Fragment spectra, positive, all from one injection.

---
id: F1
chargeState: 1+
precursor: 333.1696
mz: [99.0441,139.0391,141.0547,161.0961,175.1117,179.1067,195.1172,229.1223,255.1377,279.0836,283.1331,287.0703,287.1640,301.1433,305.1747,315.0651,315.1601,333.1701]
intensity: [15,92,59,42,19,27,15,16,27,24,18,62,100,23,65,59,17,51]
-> Composition C19H25O5+; not identified further. Confidence 0.99. Observed at 3.6 min.
Annotated peaks: 99.0441 = C5H7O2+; 139.0391 = C7H7O3+; 141.0547 = C7H9O3+; 161.0961 = C11H13O+; 175.1117 = C12H15O+; 179.1067 = C11H15O2+; 195.1172 = C15H15+; 229.1223 = C15H17O2+; 255.1377 = C17H19O2+ loss of C2H6O3; 283.1331 = C18H19O3+ loss of CH6O2; 287.1640 = C18H23O3+ loss of CH2O2; 301.1433 = C18H21O4+ loss of CH4O; 305.1747 = C18H25O4+ loss of CO; 315.1601 = C19H23O4+ loss of H2O; 333.1701 = C19H25O5+ (precursor)

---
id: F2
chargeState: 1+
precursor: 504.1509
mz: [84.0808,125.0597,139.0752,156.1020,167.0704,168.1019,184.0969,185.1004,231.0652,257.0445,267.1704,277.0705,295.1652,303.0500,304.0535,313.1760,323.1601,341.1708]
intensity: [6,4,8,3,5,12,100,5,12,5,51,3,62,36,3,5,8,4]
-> No annotation. Observed at 3.6 min.

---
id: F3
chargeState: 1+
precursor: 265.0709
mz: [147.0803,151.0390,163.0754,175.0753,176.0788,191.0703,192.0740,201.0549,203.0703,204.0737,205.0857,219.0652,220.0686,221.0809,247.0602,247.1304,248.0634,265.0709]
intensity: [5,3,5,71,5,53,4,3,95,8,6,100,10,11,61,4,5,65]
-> Likely formula C13H12O6 ([M+H]+, ion C13H13O6+). Confidence 0.95. Observed at 3.6 min.
Structure candidates for C13H12O6 [M+H]+, most likely first: 0.26 COc1cc(O)c2c(c1)C1OC(=O)CC1(C)OC2=O; 0.74 something else
Annotated peaks: 147.0803 = C10H11O+; 163.0754 = C10H11O2+; 175.0753 = C11H11O2+ loss of C2H2O4; 191.0703 = C11H11O3+ loss of C2H2O3; 203.0703 = C12H11O3+ loss of CH2O3; 219.0652 = C12H11O4+ loss of CH2O2; 221.0809 = C12H13O4+ loss of CO2; 247.0602 = C13H11O5+ loss of H2O; 265.0709 = C13H13O6+ (precursor)

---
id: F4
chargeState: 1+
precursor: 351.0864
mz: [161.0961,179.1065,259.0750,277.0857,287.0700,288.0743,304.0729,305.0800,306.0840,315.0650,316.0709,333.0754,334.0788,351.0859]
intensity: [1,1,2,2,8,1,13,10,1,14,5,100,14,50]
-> Likely formula C20H14O6 ([M+H]+, ion C20H15O6+). Confidence 0.88. Observed at 3.7 min.
Structure candidates for C20H14O6 [M+H]+, most likely first: 0.23 4,7,8,9,10-pentahydroxy-8,9-dihydro-7H-perylen-3-one, O=C1C=Cc2c3ccc(O)c4c3c(c3ccc(O)c1c23)C(O)C(O)C4O; 0.20 Stemphyltoxin II, O=C1CCC2(O)c3c(ccc(O)c31)-c1ccc(O)c3c1C2C1OC1C3=O; 0.16 Alteichin, O=C1CC(O)C2c3c(ccc(O)c31)-c1ccc(O)c3c1C2(O)C=CC3=O; 0.41 something else
Annotated peaks: 287.0700 = C19H11O3+ loss of CH2O2 + H2O; 304.0729 = C19H12O4+•; 305.0800 = C19H13O4+ loss of CH2O2; 315.0650 = C20H11O4+ loss of 2 H2O; 333.0754 = C20H13O5+ loss of H2O; 351.0859 = C20H15O6+ (precursor)

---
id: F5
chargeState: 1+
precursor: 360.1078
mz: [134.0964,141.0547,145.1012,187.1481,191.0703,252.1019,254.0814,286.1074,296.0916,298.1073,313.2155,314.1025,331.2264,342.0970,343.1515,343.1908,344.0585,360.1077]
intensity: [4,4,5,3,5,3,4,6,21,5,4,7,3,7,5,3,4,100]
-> Composition C18H18NO7+; not identified further. Confidence 0.97. Observed at 3.7 min.
Annotated peaks: 134.0964 = C9H12N+; 141.0547 = C7H9O3+; 145.1012 = C11H13+; 191.0703 = C11H11O3+; 252.1019 = C16H14NO2+; 254.0814 = C15H12NO3+; 286.1074 = C16H16NO4+ loss of C2H2O3; 296.0916 = C17H14NO4+ loss of CH2O2 + H2O; 298.1073 = C17H16NO4+ loss of CH2O3; 314.1025 = C17H16NO5+ loss of CH2O2; 342.0970 = C18H16NO6+ loss of H2O; 360.1077 = C18H18NO7+ (precursor)

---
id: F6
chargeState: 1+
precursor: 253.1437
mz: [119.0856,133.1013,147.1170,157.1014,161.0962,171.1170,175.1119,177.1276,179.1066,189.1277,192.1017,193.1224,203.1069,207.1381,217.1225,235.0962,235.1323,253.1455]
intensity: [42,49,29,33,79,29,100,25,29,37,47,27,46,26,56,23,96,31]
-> Likely formula C14H20O4 ([M+H]+, ion C14H21O4+). Confidence 0.73. Observed at 3.6 min.
Annotated peaks: 119.0856 = C9H11+; 133.1013 = C10H13+; 147.1170 = C11H15+; 157.1014 = C12H13+ loss of C2H8O4; 161.0962 = C11H13O+ loss of C3H8O3; 171.1170 = C13H15+ loss of CH6O4; 175.1119 = C12H15O+ loss of C2H6O3; 177.1276 = C12H17O+ loss of C2H4O3; 179.1066 = C11H15O2+ loss of C3H6O2; 189.1277 = C13H17O+ loss of CH2O2 + H2O; 193.1224 = C12H17O2+ loss of C2H4O2; 203.1069 = C13H15O2+ loss of CH6O2; 207.1381 = C13H19O2+ loss of CH2O2; 217.1225 = C14H17O2+ loss of 2 H2O; 235.1323 = C14H19O3+ loss of H2O; 253.1455 = C14H21O4+ (precursor)

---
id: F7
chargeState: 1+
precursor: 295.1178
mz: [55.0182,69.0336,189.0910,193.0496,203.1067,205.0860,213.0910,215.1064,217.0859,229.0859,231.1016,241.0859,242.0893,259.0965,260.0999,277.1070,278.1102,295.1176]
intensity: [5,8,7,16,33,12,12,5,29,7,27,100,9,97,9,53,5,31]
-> Composition C15H19O6+; not identified further. Confidence 1.00. Observed at 3.7 min.
Annotated peaks: 55.0182 = C3H3O+; 69.0336 = C4H5O+; 189.0910 = C12H13O2+; 193.0496 = C10H9O4+; 203.1067 = C13H15O2+ loss of C2H4O4; 205.0860 = C12H13O3+ loss of C3H6O3; 213.0910 = C14H13O2+ loss of CH6O4; 215.1064 = C14H15O2+ loss of CH4O4; 217.0859 = C13H13O3+ loss of C2H6O3; 229.0859 = C14H13O3+ loss of CH6O3; 231.1016 = C14H15O3+ loss of CH2O2 + H2O; 241.0859 = C15H13O3+ loss of 3 H2O; 259.0965 = C15H15O4+ loss of 2 H2O; 277.1070 = C15H17O5+ loss of H2O; 295.1176 = C15H19O6+ (precursor)

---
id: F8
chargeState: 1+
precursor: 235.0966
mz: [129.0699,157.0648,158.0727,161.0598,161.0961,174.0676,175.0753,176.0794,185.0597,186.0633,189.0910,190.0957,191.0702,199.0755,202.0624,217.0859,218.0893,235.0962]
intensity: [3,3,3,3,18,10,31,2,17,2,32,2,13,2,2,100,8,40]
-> Likely formula C13H14O4 ([M+H]+, ion C13H15O4+). Confidence 0.94. Observed at 3.7 min.
Annotated peaks: 161.0961 = C11H13O+ loss of C2H2O3; 174.0676 = C11H10O2+•; 175.0753 = C11H11O2+ loss of C2H4O2; 185.0597 = C12H9O2+ loss of CH6O2; 189.0910 = C12H13O2+ loss of CH2O2; 191.0702 = C11H11O3+ loss of C2H4O; 217.0859 = C13H13O3+ loss of H2O; 235.0962 = C13H15O4+ (precursor)

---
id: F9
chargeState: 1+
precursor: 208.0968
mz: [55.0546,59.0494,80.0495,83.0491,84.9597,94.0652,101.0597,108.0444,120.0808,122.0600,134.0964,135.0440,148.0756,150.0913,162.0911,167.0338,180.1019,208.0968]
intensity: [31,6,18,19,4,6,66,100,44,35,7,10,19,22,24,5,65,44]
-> Composition C11H14NO3+; not identified further. Confidence 0.99. Observed at 3.7 min.
Annotated peaks: 55.0546 = C4H7+; 59.0494 = C3H7O+; 80.0495 = C5H6N+; 83.0491 = C5H7O+; 94.0652 = C6H8N+; 101.0597 = C5H9O2+; 108.0444 = C6H6NO+; 120.0808 = C8H10N+ loss of C3H4O3; 122.0600 = C7H8NO+ loss of C4H6O2; 134.0964 = C9H12N+ loss of C2H2O3; 135.0440 = C8H7O2+ loss of C3H7NO; 148.0756 = C9H10NO+ loss of C2H4O2; 150.0913 = C9H12NO+ loss of C2H2O2; 162.0911 = C10H12NO+ loss of CH2O2; 180.1019 = C10H14NO2+ loss of CO; 208.0968 = C11H14NO3+ (precursor)

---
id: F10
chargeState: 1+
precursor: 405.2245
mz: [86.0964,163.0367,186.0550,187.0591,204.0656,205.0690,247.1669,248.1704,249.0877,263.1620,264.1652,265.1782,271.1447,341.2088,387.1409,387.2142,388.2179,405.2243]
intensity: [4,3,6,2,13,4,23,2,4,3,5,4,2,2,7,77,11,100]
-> Likely formula C21H34O6 ([M+Na]+, ion C21H34NaO6+). Class: Prenol lipids. Confidence 0.90. Observed at 3.5 min.
Annotated peaks: 247.1669 = C14H24NaO2+; 265.1782 = C14H26NaO3+; 387.2142 = C21H32NaO5+ loss of H2O; 405.2243 = C21H34NaO6+ (precursor)

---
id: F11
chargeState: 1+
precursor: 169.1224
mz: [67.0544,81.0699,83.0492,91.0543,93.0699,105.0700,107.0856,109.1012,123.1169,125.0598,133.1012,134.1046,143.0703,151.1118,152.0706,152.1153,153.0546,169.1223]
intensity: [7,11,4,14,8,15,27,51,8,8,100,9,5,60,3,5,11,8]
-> Composition C10H17O2+; not identified further. Class: Lactones. Confidence 1.00. Observed at 3.6 min.
Annotated peaks: 67.0544 = C5H7+; 81.0699 = C6H9+ loss of C4H8O2; 91.0543 = C7H7+ loss of C3H10O2; 93.0699 = C7H9+ loss of C3H8O2; 105.0700 = C8H9+ loss of C2H8O2; 107.0856 = C8H11+ loss of C2H6O2; 109.1012 = C8H13+ loss of C2H4O2; 123.1169 = C9H15+ loss of CH2O2; 125.0598 = C7H9O2+ loss of C3H8; 133.1012 = C10H13+ loss of 2 H2O; 151.1118 = C10H15O+ loss of H2O; 169.1223 = C10H17O2+ (precursor)

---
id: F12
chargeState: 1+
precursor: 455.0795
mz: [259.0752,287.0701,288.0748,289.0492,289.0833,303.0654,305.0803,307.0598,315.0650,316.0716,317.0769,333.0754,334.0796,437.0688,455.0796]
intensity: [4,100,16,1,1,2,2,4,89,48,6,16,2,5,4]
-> Unknown. Observed at 3.7 min.

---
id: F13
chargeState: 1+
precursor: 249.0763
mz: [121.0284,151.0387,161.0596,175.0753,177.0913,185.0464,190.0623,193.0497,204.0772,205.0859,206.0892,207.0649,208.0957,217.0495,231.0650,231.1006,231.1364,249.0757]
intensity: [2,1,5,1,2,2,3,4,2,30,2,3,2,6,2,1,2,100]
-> Likely formula C13H12O5 ([M+H]+, ion C13H13O5+). Confidence 0.86. Observed at 3.7 min.
Annotated peaks: 121.0284 = C7H5O2+; 151.0387 = C8H7O3+ loss of C5H6O2; 161.0596 = C10H9O2+ loss of C3H4O3; 177.0913 = C11H13O2+ loss of C2O3; 190.0623 = C11H10O3+•; 193.0497 = C10H9O4+ loss of C3H4O; 205.0859 = C12H13O3+ loss of CO2; 207.0649 = C11H11O4+ loss of C2H2O; 217.0495 = C12H9O4+ loss of CH4O; 231.0650 = C13H11O4+ loss of H2O; 249.0757 = C13H13O5+ (precursor)

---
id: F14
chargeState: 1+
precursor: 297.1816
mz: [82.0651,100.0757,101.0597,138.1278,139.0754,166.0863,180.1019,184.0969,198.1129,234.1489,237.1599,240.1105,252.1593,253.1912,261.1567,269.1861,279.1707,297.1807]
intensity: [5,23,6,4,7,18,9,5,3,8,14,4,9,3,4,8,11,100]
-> The ion is best explained as C15H25N2O4+. Observed at 3.6 min.
Annotated peaks: 82.0651 = C5H8N+; 100.0757 = C5H10NO+; 101.0597 = C5H9O2+; 138.1278 = C9H16N+; 139.0754 = C8H11O2+; 166.0863 = C9H12NO2+; 180.1019 = C10H14NO2+; 184.0969 = C9H14NO3+; 198.1129 = C10H16NO3+ loss of C5H9NO; 234.1489 = C14H20NO2+ loss of CH5NO2; 237.1599 = C13H21N2O2+ loss of C2H4O2; 240.1105 = C11H16N2O4+•; 252.1593 = C14H22NO3+ loss of CH3NO; 253.1912 = C14H25N2O2+ loss of CO2; 269.1861 = C14H25N2O3+ loss of CO; 279.1707 = C15H23N2O3+ loss of H2O; 297.1807 = C15H25N2O4+ (precursor)

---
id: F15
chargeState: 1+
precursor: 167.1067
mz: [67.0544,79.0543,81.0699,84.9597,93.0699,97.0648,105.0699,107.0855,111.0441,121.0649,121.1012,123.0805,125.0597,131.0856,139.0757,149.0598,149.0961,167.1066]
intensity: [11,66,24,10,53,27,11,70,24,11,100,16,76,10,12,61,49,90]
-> Likely formula C10H14O2 ([M+H]+, ion C10H15O2+). Confidence 0.78. Observed at 3.5 min.
Annotated peaks: 67.0544 = C5H7+; 79.0543 = C6H7+ loss of C4H8O2; 81.0699 = C6H9+ loss of C4H6O2; 93.0699 = C7H9+ loss of C3H6O2; 97.0648 = C6H9O+ loss of C4H6O; 105.0699 = C8H9+ loss of C2H6O2; 107.0855 = C8H11+ loss of C2H4O2; 111.0441 = C6H7O2+ loss of C4H8; 121.0649 = C8H9O+ loss of C2H6O; 123.0805 = C8H11O+ loss of C2H4O; 125.0597 = C7H9O2+ loss of C3H6; 131.0856 = C10H11+ loss of 2 H2O; 139.0757 = C8H11O2+ loss of C2H4; 149.0961 = C10H13O+ loss of H2O; 167.1066 = C10H15O2+ (precursor)

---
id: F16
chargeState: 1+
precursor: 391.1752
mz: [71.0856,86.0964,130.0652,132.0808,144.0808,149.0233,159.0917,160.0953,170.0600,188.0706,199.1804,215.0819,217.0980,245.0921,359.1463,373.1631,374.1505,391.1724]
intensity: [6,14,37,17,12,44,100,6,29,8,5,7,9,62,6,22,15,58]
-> Level 2: H-trp-trp-oh | C22H22N4O3 | [M+H]+ | NC(Cc1c[nH]c2ccccc12)C(=O)NC(Cc1c[nH]c2ccccc12)C(=O)O. Observed at 3.6 min.
Annotated peaks: 71.0856 = C5H11+; 86.0964 = C5H12N+; 130.0652 = C9H8N+ indolylmethyl (quinolinium); 132.0808 = C9H10N+ (*Cc1c[nH]c2ccccc12); 144.0808 = C10H10N+; 149.0233 = C8H5O3+; 159.0917 = C10H11N2+ tryptophan immonium; 170.0600 = C11H8NO+; 188.0706 = C11H10NO2+ (*C(Cc1c[nH]c2ccccc12)C(=O)O); 215.0819 = C12H11N2O2+; 217.0980 = C12H13N2O2+; 245.0921 = C13H13N2O3+; 374.1505 = C22H20N3O3+ loss of NH3; 391.1724 = C22H23N4O3+ (precursor)

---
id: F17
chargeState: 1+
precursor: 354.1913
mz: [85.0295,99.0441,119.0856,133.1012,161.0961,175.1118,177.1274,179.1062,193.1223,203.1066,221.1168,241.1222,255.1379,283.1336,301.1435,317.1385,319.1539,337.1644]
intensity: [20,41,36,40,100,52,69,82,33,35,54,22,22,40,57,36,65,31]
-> Likely formula C18H24O6 ([M+NH4]+, ion C18H28NO6+). Confidence 0.99. Observed at 3.7 min.
Annotated peaks: 99.0441 = C5H7O2+; 119.0856 = C9H11+; 133.1012 = C10H13+; 161.0961 = C11H13O+; 175.1118 = C12H15O+; 177.1274 = C12H17O+; 179.1062 = C11H15O2+; 193.1223 = C12H17O2+; 203.1066 = C13H15O2+; 221.1168 = C13H17O3+; 241.1222 = C16H17O2+; 255.1379 = C17H19O2+ loss of CH9NO4; 283.1336 = C18H19O3+ loss of H9NO3; 301.1435 = C18H21O4+ loss of 2 H2O + NH3; 319.1539 = C18H23O5+ loss of H2O + NH3; 337.1644 = C18H25O6+ loss of NH3

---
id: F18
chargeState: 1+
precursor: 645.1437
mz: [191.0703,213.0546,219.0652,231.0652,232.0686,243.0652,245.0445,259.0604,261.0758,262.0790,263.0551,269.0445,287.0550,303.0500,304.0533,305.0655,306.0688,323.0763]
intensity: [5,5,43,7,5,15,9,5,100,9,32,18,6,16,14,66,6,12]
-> Composition C30H29O16+; not identified further. Confidence 0.94. Observed at 3.5 min.
Annotated peaks: 191.0703 = C11H11O3+; 213.0546 = C13H9O3+; 219.0652 = C12H11O4+; 231.0652 = C13H11O4+; 243.0652 = C14H11O4+; 245.0445 = C13H9O5+; 259.0604 = C14H11O5+; 261.0758 = C14H13O5+; 263.0551 = C13H11O6+; 269.0445 = C15H9O5+; 287.0550 = C15H11O6+; 303.0500 = C15H11O7+; 305.0655 = C15H13O7+; 323.0763 = C15H15O8+

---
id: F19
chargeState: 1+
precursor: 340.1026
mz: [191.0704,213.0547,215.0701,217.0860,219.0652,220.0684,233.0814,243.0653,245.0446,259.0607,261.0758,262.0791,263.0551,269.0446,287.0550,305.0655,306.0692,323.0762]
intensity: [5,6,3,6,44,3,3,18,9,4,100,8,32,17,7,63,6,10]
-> Composition C15H18NO8+; not identified further. Confidence 1.00. Observed at 3.5 min.
Annotated peaks: 191.0704 = C11H11O3+; 213.0547 = C13H9O3+; 217.0860 = C13H13O3+; 219.0652 = C12H11O4+; 243.0653 = C14H11O4+ loss of CH7NO4; 245.0446 = C13H9O5+ loss of C2H9NO3; 261.0758 = C14H13O5+ loss of CH5NO3; 263.0551 = C13H11O6+ loss of C2H7NO2; 269.0446 = C15H9O5+ loss of H9NO3; 287.0550 = C15H11O6+ loss of 2 H2O + NH3; 305.0655 = C15H13O7+ loss of H2O + NH3; 323.0762 = C15H15O8+ loss of NH3

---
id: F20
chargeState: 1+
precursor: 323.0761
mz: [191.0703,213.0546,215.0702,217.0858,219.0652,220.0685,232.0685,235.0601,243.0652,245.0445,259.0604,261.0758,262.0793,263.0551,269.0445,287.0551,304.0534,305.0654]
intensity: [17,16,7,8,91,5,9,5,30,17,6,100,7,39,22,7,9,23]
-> Composition C15H15O8+; not identified further. Confidence 1.00. Observed at 3.5 min.
Annotated peaks: 191.0703 = C11H11O3+; 213.0546 = C13H9O3+; 215.0702 = C13H11O3+; 217.0858 = C13H13O3+; 219.0652 = C12H11O4+; 235.0601 = C12H11O5+ loss of C3H4O3; 243.0652 = C14H11O4+ loss of CH4O4; 245.0445 = C13H9O5+ loss of C2H6O3; 259.0604 = C14H11O5+ loss of CH2O2 + H2O; 261.0758 = C14H13O5+ loss of CH2O3; 263.0551 = C13H11O6+ loss of C2H4O2; 269.0445 = C15H9O5+ loss of 3 H2O; 287.0551 = C15H11O6+ loss of 2 H2O; 305.0654 = C15H13O7+ loss of H2O

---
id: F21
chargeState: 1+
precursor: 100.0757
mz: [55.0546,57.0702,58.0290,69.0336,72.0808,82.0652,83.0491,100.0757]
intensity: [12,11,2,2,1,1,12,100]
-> Composition C5H10NO+; not identified further. Confidence 1.00. Observed at 3.7 min.
Annotated peaks: 55.0546 = C4H7+ loss of CH3NO; 57.0702 = C4H9+ loss of HNCO; 58.0290 = C2H4NO+ loss of C3H6; 69.0336 = C4H5O+ loss of CH5N; 72.0808 = C4H10N+ loss of CO; 82.0652 = C5H8N+ loss of H2O; 83.0491 = C5H7O+ loss of NH3; 100.0757 = C5H10NO+ (precursor)

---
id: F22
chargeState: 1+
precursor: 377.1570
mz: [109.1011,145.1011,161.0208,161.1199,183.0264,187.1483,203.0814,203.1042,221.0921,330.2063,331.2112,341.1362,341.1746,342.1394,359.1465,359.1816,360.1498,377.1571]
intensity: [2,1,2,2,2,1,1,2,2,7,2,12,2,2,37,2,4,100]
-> Likely formula C18H26O7 ([M+Na]+, ion C18H26NaO7+). Confidence 0.95. Observed at 3.6 min.
Annotated peaks: 109.1011 = C8H13+; 161.0208 = C7H6NaO3+; 183.0264 = C6H8NaO5+; 203.1042 = C11H16NaO2+; 359.1465 = C18H24NaO6+ loss of H2O; 377.1571 = C18H26NaO7+ (precursor)

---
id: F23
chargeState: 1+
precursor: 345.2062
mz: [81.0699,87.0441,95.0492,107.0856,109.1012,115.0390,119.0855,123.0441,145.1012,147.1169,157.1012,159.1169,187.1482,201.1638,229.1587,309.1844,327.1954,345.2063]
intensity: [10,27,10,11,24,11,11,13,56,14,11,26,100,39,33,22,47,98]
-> Composition C21H29O4+; not identified further. Confidence 1.00. Observed at 3.7 min.
Annotated peaks: 81.0699 = C6H9+; 87.0441 = C4H7O2+; 95.0492 = C6H7O+; 107.0856 = C8H11+; 109.1012 = C8H13+; 115.0390 = C5H7O3+; 119.0855 = C9H11+; 123.0441 = C7H7O2+; 145.1012 = C11H13+; 147.1169 = C11H15+; 157.1012 = C12H13+; 159.1169 = C12H15+; 187.1482 = C14H19+; 201.1638 = C15H21+; 229.1587 = C16H21O+; 309.1844 = C21H25O2+ loss of 2 H2O; 327.1954 = C21H27O3+ loss of H2O; 345.2063 = C21H29O4+ (precursor)

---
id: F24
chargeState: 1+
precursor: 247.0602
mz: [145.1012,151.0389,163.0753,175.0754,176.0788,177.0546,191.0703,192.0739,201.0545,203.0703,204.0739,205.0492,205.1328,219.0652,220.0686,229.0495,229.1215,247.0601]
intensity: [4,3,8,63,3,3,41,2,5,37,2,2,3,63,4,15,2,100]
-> Composition C13H11O5+; not identified further. Confidence 1.00. Observed at 3.6 min.
Annotated peaks: 151.0389 = C8H7O3+ loss of C5H4O2; 163.0753 = C10H11O2+ loss of C3O3; 175.0754 = C11H11O2+ loss of C2O3; 177.0546 = C10H9O3+ loss of C3H2O2; 191.0703 = C11H11O3+ loss of C2O2; 201.0545 = C12H9O3+ loss of CH2O2; 203.0703 = C12H11O3+ loss of CO2; 219.0652 = C12H11O4+ loss of CO; 229.0495 = C13H9O4+ loss of H2O; 247.0601 = C13H11O5+ (precursor)

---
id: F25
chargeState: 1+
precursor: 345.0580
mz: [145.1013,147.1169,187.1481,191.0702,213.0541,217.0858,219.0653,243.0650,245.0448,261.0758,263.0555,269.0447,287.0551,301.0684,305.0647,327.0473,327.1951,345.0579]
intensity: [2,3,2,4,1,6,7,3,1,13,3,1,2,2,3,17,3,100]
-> Ion formula probably C15H14NaO8+. Confidence 0.81. Observed at 3.5 min.
Annotated peaks: 145.1013 = C11H13+; 191.0702 = C11H11O3+; 213.0541 = C13H9O3+; 217.0858 = C13H13O3+; 219.0653 = C12H11O4+; 243.0650 = C14H11O4+; 245.0448 = C13H9O5+; 261.0758 = C14H13O5+ loss of CHNaO3; 263.0555 = C13H11O6+ loss of C2H3NaO2; 269.0447 = C15H9O5+ loss of H5NaO3; 287.0551 = C15H11O6+ loss of H3NaO2; 301.0684 = C14H14NaO6+ loss of CO2; 305.0647 = C15H13O7+ loss of HNaO; 327.0473 = C15H12NaO7+ loss of H2O; 345.0579 = C15H14NaO8+ (precursor)

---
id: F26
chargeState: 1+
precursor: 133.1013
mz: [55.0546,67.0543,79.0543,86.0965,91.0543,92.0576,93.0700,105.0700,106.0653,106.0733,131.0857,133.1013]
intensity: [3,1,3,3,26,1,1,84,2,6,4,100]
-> Composition C10H13+; not identified further. Confidence 1.00. Observed at 3.6 min.
Annotated peaks: 91.0543 = C7H7+ loss of C3H6; 105.0700 = C8H9+ loss of C2H4; 133.1013 = C10H13+ (precursor)

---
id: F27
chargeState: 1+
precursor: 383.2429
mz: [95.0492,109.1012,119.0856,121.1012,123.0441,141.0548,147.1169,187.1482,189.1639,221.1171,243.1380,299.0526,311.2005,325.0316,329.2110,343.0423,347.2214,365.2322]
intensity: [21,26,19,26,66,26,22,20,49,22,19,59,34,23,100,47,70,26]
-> Likely formula C21H34O6 ([M+H]+, ion C21H35O6+). Confidence 0.99. Observed at 3.5 min.
Annotated peaks: 95.0492 = C6H7O+; 109.1012 = C8H13+; 119.0856 = C9H11+; 123.0441 = C7H7O2+; 141.0548 = C7H9O3+; 147.1169 = C11H15+; 187.1482 = C14H19+; 189.1639 = C14H21+; 221.1171 = C13H17O3+; 311.2005 = C21H27O2+ loss of H8O4; 329.2110 = C21H29O3+ loss of 3 H2O; 347.2214 = C21H31O4+ loss of 2 H2O; 365.2322 = C21H33O5+ loss of H2O

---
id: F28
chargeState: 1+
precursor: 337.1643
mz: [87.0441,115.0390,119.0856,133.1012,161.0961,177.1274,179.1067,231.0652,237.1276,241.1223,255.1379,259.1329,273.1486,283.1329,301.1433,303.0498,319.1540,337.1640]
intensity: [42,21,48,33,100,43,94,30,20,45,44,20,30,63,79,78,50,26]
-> Composition C18H25O6+; not identified further. Confidence 0.97. Observed at 3.6 min.
Annotated peaks: 87.0441 = C4H7O2+; 115.0390 = C5H7O3+; 119.0856 = C9H11+; 133.1012 = C10H13+; 161.0961 = C11H13O+; 177.1274 = C12H17O+; 179.1067 = C11H15O2+; 237.1276 = C17H17O+; 241.1223 = C16H17O2+ loss of C2H8O4; 255.1379 = C17H19O2+ loss of CH6O4; 259.1329 = C16H19O3+ loss of C2H6O3; 273.1486 = C17H21O3+ loss of CH2O2 + H2O; 283.1329 = C18H19O3+ loss of 3 H2O; 301.1433 = C18H21O4+ loss of 2 H2O; 319.1540 = C18H23O5+ loss of H2O; 337.1640 = C18H25O6+ (precursor)

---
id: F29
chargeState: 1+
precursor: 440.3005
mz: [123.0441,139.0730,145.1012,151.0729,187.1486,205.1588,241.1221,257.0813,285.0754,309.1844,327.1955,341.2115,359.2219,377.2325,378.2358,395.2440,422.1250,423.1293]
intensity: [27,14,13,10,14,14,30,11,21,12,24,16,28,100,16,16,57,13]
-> Likely formula C24H38O6 ([M+NH4]+, ion C24H42NO6+). Class: Prenol lipids. Confidence 0.94. Observed at 3.6 min.
Annotated peaks: 123.0441 = C7H7O2+; 145.1012 = C11H13+; 187.1486 = C14H19+; 205.1588 = C14H21O+; 241.1221 = C16H17O2+; 309.1844 = C21H25O2+; 327.1955 = C21H27O3+; 341.2115 = C22H29O3+ loss of C2H13NO3; 359.2219 = C22H31O4+ loss of C2H11NO2; 377.2325 = C22H33O5+ loss of C2H9NO; 395.2440 = C22H35O6+ loss of C2H7N

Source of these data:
Source: Alternaria
Acquired on: Q Exactive
Study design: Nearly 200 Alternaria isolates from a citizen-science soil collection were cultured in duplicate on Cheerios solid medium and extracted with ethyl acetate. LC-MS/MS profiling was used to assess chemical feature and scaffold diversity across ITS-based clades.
Time: 3 weeks
Extract: ethyl acetate
Material: fungal culture extract
Method: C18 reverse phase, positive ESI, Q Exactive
Dataset: Chemical and Genetic Fungal Diversity
Accession: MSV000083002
